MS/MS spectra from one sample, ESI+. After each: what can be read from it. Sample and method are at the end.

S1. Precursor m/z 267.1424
59.049 0.260 C3H7O+; 87.044 0.033; 89.059 0.234 C4H9O2+; 103.038 0.022; 113.059 0.041 C6H9O2+; 117.054 1.000 C5H9O3+; 121.085 0.024; 131.070 0.021; 133.085 0.127 C6H13O3+; 145.085 0.057 C7H13O3+; 161.080 0.027; 249.125 0.025; 250.106 0.021
-> Ion C11H23O7+, likely [M+H]+ of C11H22O7; structure open. RT = 192 s.
Possible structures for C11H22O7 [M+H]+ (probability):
0.22 COC(=O)COCCOCCOCCOCCO
0.78 something else

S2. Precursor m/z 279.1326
123.080 0.085 C8H11O+; 137.096 0.035 C9H13O+; 139.075 0.042 C8H11O2+; 147.091 0.040 C9H11N2+; 216.101 0.043 C13H14NO2+ (loss of CH5NO2); 219.112 0.038 C12H15N2O2+ (loss of C2H4O2); 233.131 0.053; 234.111 0.045 C13H16NO3+ (loss of CH3NO); 247.107 0.073 C13H15N2O3+ (loss of CH4O); 247.143 0.063; 261.122 0.226 C14H17N2O3+ (loss of H2O); 261.159 0.040; 262.106 0.070 C14H16NO4+ (loss of NH3); 279.133 1.000 C14H19N2O4+ (precursor)
-> Ion formula probably C14H19N2O4+. RT = 192 s

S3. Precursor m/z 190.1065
81.069 0.054 C6H9+; 85.064 0.063 C5H9O+; 95.085 0.021; 98.096 0.036; 109.064 0.103 C7H9O+ (loss of CH7NO3); 113.059 0.022; 116.106 0.038; 123.080 0.022; 127.075 0.316 C7H11O2+ (loss of CH5NO2); 137.059 0.078 C8H9O2+ (loss of 2 H2O + NH3); 155.069 1.000 C8H11O3+ (loss of H2O + NH3); 172.132 0.041; 173.080 0.150 C8H13O4+ (loss of NH3)
-> Ion formula C8H16NO4+; adduct and structure open. RT = 192 s

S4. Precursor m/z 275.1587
69.070 0.042; 84.044 0.377 C4H6NO+; 86.096 1.000 C5H12N+; 116.070 0.058 C5H10NO2+; 132.101 0.758 C6H14NO2+; 144.065 0.253 C6H10NO3+; 170.117 0.026 C9H16NO2+; 198.111 0.083 C10H16NO3+ (loss of C2H7NO2); 212.127 0.057 C11H18NO3+ (loss of CH5NO2); 257.126 0.032; 258.132 0.163 C12H20NO5+ (loss of NH3); 275.159 0.194 C12H23N2O5+ (precursor)
-> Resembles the [M+H]+ spectrum of gamma-Glutamylleucine (CC(C)CC(N=C(O)CCC(N)C(=O)O)C(=O)O, m/z 261.1445); the precursor differs by +CH2. Likely C12H22N2O5, observed as [M+H]+. Reads as one more CH2 (methylated form or homolog). RT = 193 s

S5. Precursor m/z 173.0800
67.054 0.063 C5H7+; 73.028 0.040; 81.069 0.489 C6H9+ (loss of C2H4O4); 85.064 0.720 C5H9O+ (loss of C3H4O3); 91.054 0.076 C7H7+ (loss of CH6O4); 95.049 0.070 C6H7O+ (loss of C2H6O3); 99.044 0.048 C5H7O2+ (loss of C3H6O2); 109.064 0.720 C7H9O+ (loss of CH2O2 + H2O); 113.059 0.153 C6H9O2+ (loss of C2H4O2); 122.019 0.042; 127.075 1.000 C7H11O2+ (loss of CH2O2); 137.059 0.222 C8H9O2+ (loss of 2 H2O); 150.013 0.092; 155.069 0.897 C8H11O3+ (loss of H2O)
-> Ion formula C8H13O4+; adduct and structure open. May be an in-source fragment. RT = 193 s

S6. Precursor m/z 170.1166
96.044 0.048 C5H6NO+ (loss of C4H10O); 109.101 0.020 C8H13+ (loss of CH3NO2); 110.059 0.027 C6H8NO+ (loss of C3H8O); 110.068 0.028; 111.044 0.035 C6H7O2+ (loss of C3H9N); 112.075 0.029 C6H10NO+ (loss of C3H6O); 124.075 0.018 C7H10NO+ (loss of C2H6O); 124.112 0.037 C8H14N+ (loss of CH2O2); 128.070 0.022 C6H10NO2+ (loss of C3H6); 138.054 0.029; 152.068 0.022; 152.106 0.378 C9H14NO+ (loss of H2O); 153.000 0.019; 170.117 1.000 C9H16NO2+ (precursor)
-> Ion C9H16NO2+, likely [M+H]+ of C9H15NO2; structure open. RT = 193 s

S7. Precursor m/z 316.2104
62.060 0.055 C2H8NO+; 81.069 0.053 C6H9+; 84.080 0.029; 102.091 1.000 C5H12NO+; 115.038 0.036; 123.116 0.224 C9H15+; 128.106 0.037; 316.212 0.535 C16H30NO5+ (precursor)
-> Ion C16H30NO5+, likely [M+H]+ of C16H29NO5; structure open. RT = 193 s.
Possible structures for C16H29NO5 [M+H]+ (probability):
0.10 COC(=O)CCC(=O)OCCN1C(C)(C)CC(O)CC1(C)C
0.03 CC1(C)CC(OC(=O)CCCC(=O)O)CC(C)(C)N1CCO (in silico)
0.03 COC(=O)CCC(=O)OC1CC(C)(C)N(CCO)C(C)(C)C1 (in silico)
0.84 something else

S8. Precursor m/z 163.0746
79.054 0.114 C6H7+ (loss of C4H4O2); 80.945 0.061; 91.054 0.133 C7H7+ (loss of C3H4O2); 93.069 0.105 C7H9+ (loss of C3H2O2); 103.054 0.049 C8H7+ (loss of C2H4O2); 105.069 0.060 C8H9+ (loss of C2H2O2); 107.049 0.512 C7H7O+ (loss of C3H4O); 107.085 0.091 C8H11+ (loss of C2O2); 117.069 0.345 C9H9+ (loss of CH2O2); 121.064 0.128 C8H9O+ (loss of C2H2O); 135.080 0.415 C9H11O+ (loss of CO); 139.981 0.278; 145.064 0.216 C10H9O+ (loss of H2O); 163.074 1.000 C10H11O2+ (precursor)
-> Ion formula C10H11O2+; adduct and structure open. RT = 194 s

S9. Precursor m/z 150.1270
91.054 1.000 C7H7+ (loss of C3H9N); 119.085 0.521 C9H11+ (loss of CH5N); 150.127 0.701 C10H16N+ (precursor)
-> Ion formula C10H16N+; adduct and structure open. Likely class: Benzene and substituted derivatives. RT = 194 s

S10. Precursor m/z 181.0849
79.054 0.292 C6H7+; 85.028 0.107 C4H5O2+ (loss of C6H8O); 91.054 0.311 C7H7+ (loss of C3H6O3); 93.069 0.619 C7H9+ (loss of C3H4O3); 107.049 0.310 C7H7O+ (loss of C3H6O2); 107.085 0.318 C8H11+ (loss of C2H2O3); 117.069 0.348 C9H9+ (loss of CH2O2 + H2O); 121.064 0.312 C8H9O+ (loss of C2H4O2); 135.080 1.000 C9H11O+ (loss of CH2O2); 140.034 0.365; 143.033 0.328; 145.064 0.160 C10H9O+ (loss of 2 H2O); 163.074 0.418 C10H11O2+ (loss of H2O); 181.085 0.476 C10H13O3+ (precursor)
-> Ion formula C10H13O3+; adduct and structure open. RT = 195 s

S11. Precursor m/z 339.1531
84.044 0.289 C4H6NO+; 119.049 0.107 C8H7O+; 136.075 0.874 C8H10NO+; 137.059 0.429 C8H9O2+; 144.065 0.146 C6H10NO3+; 147.043 0.123 C9H7O2+; 179.069 0.972 C10H11O3+; 196.096 1.000 C10H14NO3+; 262.106 0.093 C14H16NO4+ (loss of C2H7NO2); 307.128 0.158 C15H19N2O5+ (loss of CH4O); 321.099 0.080; 321.141 0.196; 322.127 0.228 C16H20NO6+ (loss of NH3); 339.154 0.821 C16H23N2O6+ (precursor)
-> Ion C16H23N2O6+, likely [M+H]+ of C16H22N2O6; structure open. RT = 195 s.
Possible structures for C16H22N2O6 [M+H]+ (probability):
0.55 COC(=O)C(N)CCC(=O)NC(Cc1ccc(O)cc1)C(=O)OC
0.45 something else

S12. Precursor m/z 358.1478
89.059 0.296 C4H9O2+; 101.059 0.238 C5H9O2+; 117.054 0.469 C5H9O3+; 147.064 0.230 C6H11O4+; 231.101 0.222 C14H15O3+; 249.111 0.239 C14H17O4+; 259.095 0.257 C15H15O4+ (loss of CH9NO4); 277.105 0.492 C15H17O5+ (loss of CH7NO3); 295.116 0.489 C15H19O6+ (loss of CH5NO2); 305.100 0.495 C16H17O6+ (loss of 2 H2O + NH3); 312.179 0.367; 323.111 1.000 C16H19O7+ (loss of H2O + NH3); 326.150 0.372; 341.121 0.794 C16H21O8+ (loss of NH3)
-> Ion formula C16H24NO8+; adduct and structure open. RT = 196 s

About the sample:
Source given for the study: environmental samples
Preparation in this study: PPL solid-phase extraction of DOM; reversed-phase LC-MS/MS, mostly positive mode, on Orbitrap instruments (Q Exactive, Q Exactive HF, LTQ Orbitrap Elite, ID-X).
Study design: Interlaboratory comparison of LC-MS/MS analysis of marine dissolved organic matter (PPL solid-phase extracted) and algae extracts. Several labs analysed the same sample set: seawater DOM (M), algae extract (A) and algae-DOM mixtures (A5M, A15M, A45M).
Method: laboratory 30
Extract: PPL solid-phase extraction
Material: algae extract 45% in marine DOM
Project: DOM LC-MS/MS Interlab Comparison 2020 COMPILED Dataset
